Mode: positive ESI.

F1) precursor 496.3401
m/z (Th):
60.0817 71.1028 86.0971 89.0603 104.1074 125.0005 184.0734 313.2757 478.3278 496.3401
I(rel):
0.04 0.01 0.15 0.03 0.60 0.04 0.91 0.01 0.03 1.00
Fragments are those of a lysophosphatidylcholine. Mass fits LPC 16:0, C24H50NO7P, as [M+H]+. Retention 1715 s.
Assigned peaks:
496.3401 C24H51NO7P+ (precursor)
104.1074 C5H14NO+
86.0971 C5H12N+
60.0817 C3H10N+

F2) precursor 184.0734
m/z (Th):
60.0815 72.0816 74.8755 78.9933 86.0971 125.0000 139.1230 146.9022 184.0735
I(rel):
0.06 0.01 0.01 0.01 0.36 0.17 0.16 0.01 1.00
The ion is C5H15NO4P+. Likely class: Organonitrogen compounds. Possibly formed in the source. (p = 1.00). Retention 1732 s.
Assigned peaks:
86.0971 C5H12N+ (loss of H3PO4)
72.0816 C4H10N+ (loss of CH5O4P)
60.0815 C3H10N+ (loss of C2H5O4P)

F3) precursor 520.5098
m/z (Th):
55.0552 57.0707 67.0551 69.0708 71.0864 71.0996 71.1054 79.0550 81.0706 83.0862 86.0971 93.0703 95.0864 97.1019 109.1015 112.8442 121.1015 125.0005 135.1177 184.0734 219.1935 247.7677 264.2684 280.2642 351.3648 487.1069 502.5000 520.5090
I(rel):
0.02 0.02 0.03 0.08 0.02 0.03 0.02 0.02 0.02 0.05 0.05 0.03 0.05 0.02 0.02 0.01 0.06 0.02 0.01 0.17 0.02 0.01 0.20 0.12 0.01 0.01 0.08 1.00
Head-group and chain ions give ceramide: Cer 18:1;O2/16:0, C34H67NO3, [M+H-H2O]+. Retention 1727 s.
Assigned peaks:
520.5090 C34H66NO2+ (precursor)
502.5000 C34H64NO+ (loss of H2O)
351.3648 C24H47O+ (loss of C10H19NO)
280.2642 C18H34NO+
135.1177 C10H15+
121.1015 C9H13+
109.1015 C8H13+
97.1019 C7H13+
95.0864 C7H11+
93.0703 C7H9+
83.0862 C6H11+
81.0706 C6H9+
79.0550 C6H7+
71.0864 C5H11+
69.0708 C5H9+
67.0551 C5H7+
57.0707 C4H9+
55.0552 C4H7+

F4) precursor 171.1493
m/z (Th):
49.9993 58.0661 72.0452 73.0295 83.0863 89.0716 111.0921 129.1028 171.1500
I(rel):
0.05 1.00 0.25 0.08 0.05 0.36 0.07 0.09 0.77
The ion is C9H19N2O+. (p = 1.00). Retention 1733 s.
Assigned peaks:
171.1500 C9H19N2O+ (precursor)
129.1028 C6H13N2O+ (loss of C3H6)
111.0921 C6H11N2+ (loss of C3H8O)
89.0716 C3H9N2O+ (loss of C6H10)
83.0863 C6H11+ (loss of C3H8N2O)
72.0452 C3H6NO+ (loss of C6H13N)
58.0661 C3H8N+ (loss of C6H11NO)
Candidates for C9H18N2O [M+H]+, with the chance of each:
3-Cyclohexyl-1,1-dimethylurea, CN(C)C(=O)NC1CCCCC1 (0.11)
other (0.89)

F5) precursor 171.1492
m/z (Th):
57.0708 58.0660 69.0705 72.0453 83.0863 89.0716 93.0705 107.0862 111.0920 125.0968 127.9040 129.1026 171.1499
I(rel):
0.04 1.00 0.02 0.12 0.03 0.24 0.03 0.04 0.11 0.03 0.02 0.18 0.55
The ion is C9H19N2O+. (p = 1.00). Retention 1712 s.
Assigned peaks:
171.1499 C9H19N2O+ (precursor)
129.1026 C6H13N2O+ (loss of C3H6)
111.0920 C6H11N2+ (loss of C3H8O)
89.0716 C3H9N2O+ (loss of C6H10)
72.0453 C3H6NO+ (loss of C6H13N)
58.0660 C3H8N+ (loss of C6H11NO)
57.0708 C4H9+ (loss of C5H10N2O)
Candidates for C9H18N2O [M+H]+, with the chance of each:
3-Cyclohexyl-1,1-dimethylurea, CN(C)C(=O)NC1CCCCC1 (0.11)
other (0.89)

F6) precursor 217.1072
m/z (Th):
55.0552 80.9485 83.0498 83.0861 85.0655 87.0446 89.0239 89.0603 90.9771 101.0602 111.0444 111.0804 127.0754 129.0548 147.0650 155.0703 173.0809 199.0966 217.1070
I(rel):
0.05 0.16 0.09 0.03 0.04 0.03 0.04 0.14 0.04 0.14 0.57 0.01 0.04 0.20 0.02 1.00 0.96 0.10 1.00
The ion is C10H17O5+. Possibly formed in the source. (p = 0.99). Retention 1720 s.
Assigned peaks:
217.1070 C10H17O5+ (precursor)
199.0966 C10H15O4+ (loss of H2O)
173.0809 C8H13O4+ (loss of C2H4O)
155.0703 C8H11O3+ (loss of C2H6O2)
129.0548 C6H9O3+ (loss of C4H8O2)
111.0444 C6H7O2+ (loss of C4H10O3)
101.0602 C5H9O2+ (loss of C5H8O3)
89.0603 C4H9O2+ (loss of C6H8O3)
83.0498 C5H7O+ (loss of C5H10O4)
55.0552 C4H7+ (loss of C6H10O5)

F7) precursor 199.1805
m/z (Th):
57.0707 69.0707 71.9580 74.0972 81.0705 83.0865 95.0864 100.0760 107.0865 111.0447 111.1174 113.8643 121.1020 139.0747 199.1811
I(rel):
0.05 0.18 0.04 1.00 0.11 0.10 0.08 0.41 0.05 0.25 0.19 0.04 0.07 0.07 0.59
Ion C11H23N2O+, likely [M+H]+ of C11H22N2O; structure open. (p = 0.94). Retention 1731 s.
Assigned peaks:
199.1811 C11H23N2O+ (precursor)
121.1020 C9H13+ (loss of C2H10N2O)
111.1174 C8H15+ (loss of C3H8N2O)
107.0865 C8H11+ (loss of C3H12N2O)
100.0760 C5H10NO+ (loss of C6H13N)
95.0864 C7H11+ (loss of C4H12N2O)
83.0865 C6H11+ (loss of C5H12N2O)
81.0705 C6H9+ (loss of C5H14N2O)
74.0972 C4H12N+ (loss of C7H11NO)
69.0707 C5H9+ (loss of C6H14N2O)
57.0707 C4H9+ (loss of C7H14N2O)
Candidates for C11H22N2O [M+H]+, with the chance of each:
3-cyclohexyl-1,1-diethylurea, CCN(CC)C(=O)NC1CCCCC1 (0.21)
other (0.79)

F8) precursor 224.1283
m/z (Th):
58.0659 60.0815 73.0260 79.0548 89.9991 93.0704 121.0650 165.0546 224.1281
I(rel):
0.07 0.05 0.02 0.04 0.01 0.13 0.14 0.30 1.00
The ion is C12H18NO3+. (p = 1.00). Retention 1731 s.
Assigned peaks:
224.1281 C12H18NO3+ (precursor)
165.0546 C9H9O3+ (loss of C3H9N)
121.0650 C8H9O+ (loss of C4H9NO2)
93.0704 C7H9+ (loss of C5H9NO3)
79.0548 C6H7+ (loss of C6H11NO3)
60.0815 C3H10N+ (loss of C9H8O3)
58.0659 C3H8N+ (loss of C9H10O3)

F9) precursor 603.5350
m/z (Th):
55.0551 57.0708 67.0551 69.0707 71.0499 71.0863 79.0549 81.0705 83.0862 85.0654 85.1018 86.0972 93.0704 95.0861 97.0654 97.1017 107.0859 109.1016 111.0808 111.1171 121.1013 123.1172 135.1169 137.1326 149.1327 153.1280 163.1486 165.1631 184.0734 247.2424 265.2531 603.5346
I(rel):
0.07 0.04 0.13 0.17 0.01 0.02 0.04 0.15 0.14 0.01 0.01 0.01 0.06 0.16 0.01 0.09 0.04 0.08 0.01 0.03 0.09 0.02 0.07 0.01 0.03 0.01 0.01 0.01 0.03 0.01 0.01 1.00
Ion C39H71O4+, likely [M+H-H2O]+ of C39H72O5; structure open. Likely class: Glycerolipids. (p = 0.95). Retention 1726 s.
Assigned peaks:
603.5346 C39H71O4+ (precursor)
265.2531 C18H33O+
247.2424 C18H31+
163.1486 C12H19+
153.1280 C10H17O+
149.1327 C11H17+
137.1326 C10H17+
135.1169 C10H15+
123.1172 C9H15+
121.1013 C9H13+
111.1171 C8H15+
111.0808 C7H11O+
109.1016 C8H13+
107.0859 C8H11+
97.1017 C7H13+
97.0654 C6H9O+
95.0861 C7H11+
93.0704 C7H9+
85.1018 C6H13+
85.0654 C5H9O+
83.0862 C6H11+
81.0705 C6H9+
79.0549 C6H7+
71.0863 C5H11+
71.0499 C4H7O+
69.0707 C5H9+
67.0551 C5H7+
57.0708 C4H9+
55.0551 C4H7+

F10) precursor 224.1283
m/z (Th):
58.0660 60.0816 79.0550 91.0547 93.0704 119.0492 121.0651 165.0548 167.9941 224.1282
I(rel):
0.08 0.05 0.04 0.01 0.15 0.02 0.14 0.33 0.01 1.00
The ion is C12H18NO3+. (p = 1.00). Retention 1721 s.
Assigned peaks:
224.1282 C12H18NO3+ (precursor)
165.0548 C9H9O3+ (loss of C3H9N)
121.0651 C8H9O+ (loss of C4H9NO2)
119.0492 C8H7O+ (loss of C4H11NO2)
93.0704 C7H9+ (loss of C5H9NO3)
79.0550 C6H7+ (loss of C6H11NO3)
60.0816 C3H10N+ (loss of C9H8O3)
58.0660 C3H8N+ (loss of C9H10O3)
Candidates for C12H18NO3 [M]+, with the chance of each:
tyrosine betaine, C[N+](C)(C)C(Cc1ccc(O)cc1)C(=O)O (0.10)
C[N+](C)(C)CC(OC(=O)O)c1ccccc1 (in silico) (0.05)
other (0.85)

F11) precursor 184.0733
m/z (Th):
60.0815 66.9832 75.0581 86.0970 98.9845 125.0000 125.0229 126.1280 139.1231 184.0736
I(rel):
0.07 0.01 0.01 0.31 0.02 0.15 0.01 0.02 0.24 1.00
The ion is C5H15NO4P+. Likely class: Organonitrogen compounds. Possibly formed in the source. (p = 1.00). Retention 1721 s.
Assigned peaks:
98.9845 H4O4P+ (loss of C5H11N)
86.0970 C5H12N+ (loss of H3PO4)
60.0815 C3H10N+ (loss of C2H5O4P)

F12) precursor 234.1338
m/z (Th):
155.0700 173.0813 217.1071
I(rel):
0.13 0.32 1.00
[M+NH4]+ of C10H16O5: Lactone G (AA-DEG), O=C1CCCCC(=O)OCCOCCO1, or an isomer much like it. (p = 0.94). Retention 1729 s.
Assigned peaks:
217.1071 C10H17O5+ (loss of NH3)
173.0813 C8H13O4+ (loss of C2H7NO)
155.0700 C8H11O3+ (loss of C2H9NO2)
Candidates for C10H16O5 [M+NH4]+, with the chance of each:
Lactone G (AA-DEG), O=C1CCCCC(=O)OCCOCCO1 (0.46)
other (0.54)

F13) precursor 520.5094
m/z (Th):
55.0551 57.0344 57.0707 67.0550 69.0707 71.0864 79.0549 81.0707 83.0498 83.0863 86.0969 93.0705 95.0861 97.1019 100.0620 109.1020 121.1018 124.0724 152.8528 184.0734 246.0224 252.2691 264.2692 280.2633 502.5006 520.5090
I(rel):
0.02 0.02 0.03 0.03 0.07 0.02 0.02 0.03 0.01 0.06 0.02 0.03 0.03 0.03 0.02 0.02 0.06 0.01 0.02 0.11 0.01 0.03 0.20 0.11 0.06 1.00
ceramide; Cer 18:1;O2/16:0; C34H67NO3; [M+H-H2O]+. Retention 1717 s.
Assigned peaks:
520.5090 C34H66NO2+ (precursor)
502.5006 C34H64NO+ (loss of H2O)
264.2692 C18H34N+
252.2691 C17H34N+
121.1018 C9H13+
109.1020 C8H13+
97.1019 C7H13+
95.0861 C7H11+
93.0705 C7H9+
83.0863 C6H11+
83.0498 C5H7O+
81.0707 C6H9+
79.0549 C6H7+
71.0864 C5H11+
69.0707 C5H9+
67.0550 C5H7+
57.0707 C4H9+
57.0344 C3H5O+
55.0551 C4H7+

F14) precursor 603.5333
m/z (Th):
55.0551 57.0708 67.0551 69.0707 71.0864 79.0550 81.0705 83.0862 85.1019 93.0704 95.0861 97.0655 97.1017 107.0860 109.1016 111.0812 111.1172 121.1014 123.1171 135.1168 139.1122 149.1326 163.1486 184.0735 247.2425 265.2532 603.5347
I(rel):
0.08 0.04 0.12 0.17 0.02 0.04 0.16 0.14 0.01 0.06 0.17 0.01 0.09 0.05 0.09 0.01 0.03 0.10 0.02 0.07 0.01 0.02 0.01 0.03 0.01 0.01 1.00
Ion C39H71O4+, likely [M+H-H2O]+ of C39H72O5; structure open. Likely class: Glycerolipids. (p = 0.95). Retention 1716 s.
Assigned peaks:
603.5347 C39H71O4+ (precursor)
265.2532 C18H33O+
247.2425 C18H31+
163.1486 C12H19+
149.1326 C11H17+
139.1122 C9H15O+
135.1168 C10H15+
123.1171 C9H15+
121.1014 C9H13+
111.1172 C8H15+
111.0812 C7H11O+
109.1016 C8H13+
107.0860 C8H11+
97.1017 C7H13+
97.0655 C6H9O+
95.0861 C7H11+
93.0704 C7H9+
85.1019 C6H13+
83.0862 C6H11+
81.0705 C6H9+
79.0550 C6H7+
71.0864 C5H11+
69.0707 C5H9+
67.0551 C5H7+
57.0708 C4H9+
55.0551 C4H7+

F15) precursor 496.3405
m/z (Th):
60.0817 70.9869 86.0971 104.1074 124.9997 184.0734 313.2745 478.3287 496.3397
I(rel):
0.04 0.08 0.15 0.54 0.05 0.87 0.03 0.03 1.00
Lipid: LPC 16:0 (C24H50NO7P, [M+H]+). Retention 1726 s.
Assigned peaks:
496.3397 C24H51NO7P+ (precursor)
104.1074 C5H14NO+
86.0971 C5H12N+
60.0817 C3H10N+

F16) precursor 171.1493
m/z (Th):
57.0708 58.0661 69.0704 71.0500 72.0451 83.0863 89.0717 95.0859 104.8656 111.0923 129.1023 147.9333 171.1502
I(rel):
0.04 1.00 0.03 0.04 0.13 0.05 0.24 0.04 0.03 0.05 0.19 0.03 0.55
The ion is C9H19N2O+. (p = 1.00). Retention 1723 s.
Assigned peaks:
171.1502 C9H19N2O+ (precursor)
129.1023 C6H13N2O+ (loss of C3H6)
111.0923 C6H11N2+ (loss of C3H8O)
89.0717 C3H9N2O+ (loss of C6H10)
83.0863 C6H11+ (loss of C3H8N2O)
72.0451 C3H6NO+ (loss of C6H13N)
58.0661 C3H8N+ (loss of C6H11NO)
Candidates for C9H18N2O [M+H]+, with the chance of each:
3-Cyclohexyl-1,1-dimethylurea, CN(C)C(=O)NC1CCCCC1 (0.11)
other (0.89)

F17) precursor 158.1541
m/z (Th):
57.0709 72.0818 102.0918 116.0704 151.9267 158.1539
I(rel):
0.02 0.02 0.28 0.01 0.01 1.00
Ion C9H20NO+, likely [M+H]+ of C9H19NO; structure open. (p = 0.90). Retention 1717 s.
Assigned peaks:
158.1539 C9H20NO+ (precursor)
102.0918 C5H12NO+ (loss of C4H8)
72.0818 C4H10N+ (loss of C5H10O)
57.0709 C4H9+ (loss of C5H11NO)
Candidates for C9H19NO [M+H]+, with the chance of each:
N,N-dibutylformamide, CCCCN(C=O)CCCC (0.40)
other (0.60)

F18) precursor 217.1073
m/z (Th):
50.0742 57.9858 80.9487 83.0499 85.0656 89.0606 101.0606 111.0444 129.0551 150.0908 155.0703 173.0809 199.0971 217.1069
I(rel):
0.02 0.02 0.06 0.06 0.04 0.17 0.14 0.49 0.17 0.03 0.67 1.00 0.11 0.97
The ion is C10H17O5+. Possibly formed in the source. (p = 0.99). Retention 1730 s.
Assigned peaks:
217.1069 C10H17O5+ (precursor)
199.0971 C10H15O4+ (loss of H2O)
173.0809 C8H13O4+ (loss of C2H4O)
155.0703 C8H11O3+ (loss of C2H6O2)
129.0551 C6H9O3+ (loss of C4H8O2)
111.0444 C6H7O2+ (loss of C4H10O3)
101.0606 C5H9O2+ (loss of C5H8O3)
89.0606 C4H9O2+ (loss of C6H8O3)
83.0499 C5H7O+ (loss of C5H10O4)

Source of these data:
Mass spectrometer: Q Exactive
Study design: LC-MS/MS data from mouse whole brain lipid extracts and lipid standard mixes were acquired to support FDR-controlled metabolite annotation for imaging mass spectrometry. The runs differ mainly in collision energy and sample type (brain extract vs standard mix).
Method: reverse phase LC, Q Exactive, positive mode
Run type: standard
Material: lipid standard mix
Project: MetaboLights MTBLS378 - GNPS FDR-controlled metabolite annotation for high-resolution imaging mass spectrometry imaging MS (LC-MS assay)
Keywords: GNPS Metabolomics MetaboLights
